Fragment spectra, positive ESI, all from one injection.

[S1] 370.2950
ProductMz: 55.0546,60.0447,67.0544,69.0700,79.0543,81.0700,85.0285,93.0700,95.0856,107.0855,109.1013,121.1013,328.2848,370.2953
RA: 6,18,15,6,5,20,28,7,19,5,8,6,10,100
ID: Fragment formulas: 328.2848 C19H38NO3+, 95.0856 C7H11+, 85.0285 C4H5O2+, 81.0700 C6H9+, 67.0544 C5H7+, 60.0447 C2H6NO+. Lipid: CAR 14:1 (C21H39NO4, [M+H]+). Retention time: 177 s.

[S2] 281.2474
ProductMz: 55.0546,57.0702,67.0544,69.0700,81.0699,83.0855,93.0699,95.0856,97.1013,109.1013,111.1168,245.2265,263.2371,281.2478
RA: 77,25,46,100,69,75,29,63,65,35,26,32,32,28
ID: Composition C18H33O2+; not identified further. Estimated probability 1.00. Retention time: 179 s.

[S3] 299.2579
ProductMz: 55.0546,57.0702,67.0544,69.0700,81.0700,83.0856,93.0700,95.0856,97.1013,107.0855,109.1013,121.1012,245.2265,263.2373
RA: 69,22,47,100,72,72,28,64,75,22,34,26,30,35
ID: Composition C18H35O3+; not identified further. Estimated probability 1.00. Retention time: 179 s.

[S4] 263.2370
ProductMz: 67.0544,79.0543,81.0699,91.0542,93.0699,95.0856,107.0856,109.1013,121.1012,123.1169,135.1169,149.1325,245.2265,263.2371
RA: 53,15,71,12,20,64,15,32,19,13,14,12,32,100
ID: Composition C18H31O+; not identified further. Likely class: Fatty Acyls. Estimated probability 1.00. Retention time: 179 s.

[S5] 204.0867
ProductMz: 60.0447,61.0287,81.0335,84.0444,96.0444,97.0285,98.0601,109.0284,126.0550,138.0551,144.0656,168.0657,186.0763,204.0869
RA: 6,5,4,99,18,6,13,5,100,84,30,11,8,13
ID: Fragment formulas: 144.0656 C6H10NO3+, 138.0551 C7H8NO2+, 126.0550 C6H8NO2+, 84.0444 C4H6NO+. [M+H-H2O]+ of N-acetylglucosamine (C8H15NO6); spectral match. CC(O)=NC1C(O)OC(CO)C(O)C1O Alternative with the same formula: N-Acetyl-D-Mannosamine (CC(=O)NC(C=O)C(O)C(O)C(O)CO). (Organic oxygen compounds / Organooxygen compounds). Retention time: 179 s.

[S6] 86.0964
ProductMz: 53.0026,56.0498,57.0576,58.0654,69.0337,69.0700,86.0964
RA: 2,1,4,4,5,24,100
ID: Composition C5H12N+; not identified further. Estimated probability 1.00. Retention time: 181 s.

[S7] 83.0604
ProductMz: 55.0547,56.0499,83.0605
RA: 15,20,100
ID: Ion C4H7N2+, likely [M+H]+ of C4H6N2; structure open. Estimated probability 0.93. Retention time: 181 s.
Chance of each structure for C4H6N2 [M+H]+: Fomepizole, Cc1cn[nH]c1: 31%; 4-methylimidazole, Cc1cnc[nH]1: 5%; N-methylpyrazole, Cn1cccn1: 4%; 5-methyl-1H-pyrazole, Cc1ccn[nH]1: 3%; 1-Methylimidazole, Cn1ccnc1: 3%; none of these: 54%

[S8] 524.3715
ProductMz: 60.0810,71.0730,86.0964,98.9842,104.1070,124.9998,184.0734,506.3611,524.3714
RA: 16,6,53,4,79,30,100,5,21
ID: [M+H]+ of LPC 18:0, C26H54NO7P (rule-based lipid annotation). Retention time: 181 s.

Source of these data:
Organism: Mus musculus
Mass spectrometer: Q Exactive
Study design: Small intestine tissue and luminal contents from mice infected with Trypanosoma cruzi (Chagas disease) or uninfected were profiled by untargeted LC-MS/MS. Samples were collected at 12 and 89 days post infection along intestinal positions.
Sample metadata: material: small intestine contents; treatment: Trypanosoma cruzi infection; time: 89 days post infection; method: C8 reverse phase, positive mode, Q Exactive ddMS2
Dataset: Mice GIMap Small-Intestine Positive
